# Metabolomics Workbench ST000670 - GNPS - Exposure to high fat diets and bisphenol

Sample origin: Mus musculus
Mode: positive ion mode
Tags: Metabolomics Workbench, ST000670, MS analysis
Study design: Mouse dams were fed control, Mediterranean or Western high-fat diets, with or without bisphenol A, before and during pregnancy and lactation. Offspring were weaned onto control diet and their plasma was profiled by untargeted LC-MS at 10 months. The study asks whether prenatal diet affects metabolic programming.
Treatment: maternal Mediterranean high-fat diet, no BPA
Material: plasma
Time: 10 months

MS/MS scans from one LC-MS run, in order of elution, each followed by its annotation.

{"Id": "F1", "ChargeState": "1+", "RetentionTimeS": 309, "PrecMz": 758.5681, "peak_list": [[675.540, 100.0], [184.073, 59.9, "C5H15NO4P+"], [758.569, 57.2, "precursor"], [698.532, 4.6]]}
Call: Fragments are those of a phosphatidylcholine. Mass fits PC 34:2, C42H80NO8P, as [M+H]+.

{"Id": "F2", "ChargeState": "1+", "RetentionTimeS": 314, "PrecMz": 752.5195, "peak_list": [[752.519, 100.0, "precursor"], [666.372, 38.8], [621.313, 34.0], [184.073, 25.4, "C5H15NO4P+"], [608.466, 22.4], [630.447, 21.1], [571.374, 8.7, "C31H56O7P+ (C11H19NO lost)"], [509.186, 4.4], [132.138, 3.1, "C7H18NO+"], [666.500, 2.5]]}
Call: Lipid: PC 34:5 (C42H74NO8P, [M+H]+).

{"Id": "F3", "ChargeState": "1+", "RetentionTimeS": 317, "PrecMz": 852.5572, "peak_list": [[575.504, 100.0, "C37H67O4+"], [776.523, 27.7], [852.558, 27.3, "precursor"], [835.535, 14.5, "C43H80O13P+ (NH3 lost)"], [776.581, 9.5], [705.557, 7.3, "C39H77O10+ (C4H6NO3P lost)"], [184.072, 7.0]]}
Call: PI 34:2, C43H79O13P, [M+NH4]+; phosphatidylinositol by its class-specific fragments. Sum composition; the individual chains are not resolved.

{"Id": "F4", "ChargeState": "1+", "RetentionTimeS": 319, "PrecMz": 902.5765, "peak_list": [[625.519, 100.0], [902.573, 17.0, "precursor"], [885.546, 15.7, "C47H82O13P+ (NH3 lost)"], [882.590, 9.5], [858.573, 5.4], [339.289, 4.5, "C21H39O3+"]]}
Call: Lipid: PI 38:5 (C47H81O13P, [M+NH4]+). Sum composition; the individual chains are not resolved.

{"Id": "F5", "ChargeState": "1+", "RetentionTimeS": 334, "PrecMz": 704.5247, "peak_list": [[704.522, 100.0, "precursor"], [184.073, 45.0, "C5H15NO4P+"], [429.374, 16.6], [504.439, 14.3], [492.400, 6.7], [492.440, 6.3, "C31H58NO3+"], [447.346, 4.4], [307.111, 2.1], [447.369, 1.9]]}
Call: Lipid: PC 30:1 (C38H74NO8P, [M+H]+). Sum composition; the individual chains are not resolved.

{"Id": "F6", "ChargeState": "1+", "RetentionTimeS": 334, "PrecMz": 727.5757, "peak_list": [[727.574, 100.0, "precursor"], [184.073, 55.3, "C5H15NO4P+"], [704.523, 33.0], [668.450, 2.2], [429.374, 2.2, "C29H49O2+"]]}
Call: Lipid: SM 36:3;O2 (C41H79N2O6P, [M+H]+).

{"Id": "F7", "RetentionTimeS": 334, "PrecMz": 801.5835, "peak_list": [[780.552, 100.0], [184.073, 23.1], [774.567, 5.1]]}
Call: Not annotated.

{"Id": "F8", "ChargeState": "1+", "RetentionTimeS": 336, "PrecMz": 758.5669, "peak_list": [[758.571, 100.0, "precursor"], [184.073, 25.7, "C5H15NO4P+"], [749.555, 11.6], [721.585, 11.4], [690.483, 4.1], [744.567, 3.5], [617.460, 2.2, "C34H66O7P+ (C8H15NO lost)"], [566.490, 2.1, "C31H69NO5P+ (C11H12O3 lost)"], [711.547, 1.5]]}
Call: [M+H]+ of PC 34:2, C42H80NO8P (rule-based lipid annotation). Only the total of carbons and double bonds is known.

{"Id": "F9", "ChargeState": "1+", "RetentionTimeS": 337, "PrecMz": 890.5710, "peak_list": [[613.519, 100.0, "C40H69O4+"], [800.523, 55.8], [800.572, 35.8], [890.582, 20.9, "precursor"], [873.550, 16.5, "C46H82O13P+ (NH3 lost)"], [617.457, 12.5, "C34H66O7P+"], [741.443, 9.0], [776.521, 8.0], [327.288, 6.0, "C20H39O3+"], [601.521, 5.9, "C39H69O4+"]]}
Call: Ion formula C46H85NO13P+; adduct and structure open. (p = 0.94)

{"Id": "F10", "ChargeState": "1+", "RetentionTimeS": 339, "PrecMz": 786.6046, "peak_list": [[730.539, 100.0, "C40H77NO8P+ (C4H8 lost)"], [184.074, 52.9, "C5H15NO4P+"], [786.599, 35.2, "precursor"]]}
Call: PC 36:2, C44H84NO8P, [M+H]+; phosphatidylcholine by its class-specific fragments. Only the total of carbons and double bonds is known.

{"Id": "F11", "ChargeState": "1+", "RetentionTimeS": 341, "PrecMz": 826.5374, "peak_list": [[826.537, 100.0, "precursor"], [767.462, 13.8, "C43H69NaO8P+ (C3H9N lost)"], [643.470, 12.1], [752.520, 6.4], [808.584, 5.3], [792.551, 3.3], [184.073, 2.9], [621.490, 1.3], [693.447, 1.1], [569.451, 0.6]]}
Call: Ion C46H78NNaO8P+, likely [M+Na]+ of C46H78NO8P; structure open. Likely class: Glycerophospholipids. (p = 0.96)

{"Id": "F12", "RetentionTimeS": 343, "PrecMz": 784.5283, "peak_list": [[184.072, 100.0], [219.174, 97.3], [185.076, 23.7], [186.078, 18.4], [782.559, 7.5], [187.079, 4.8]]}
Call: Unassigned.
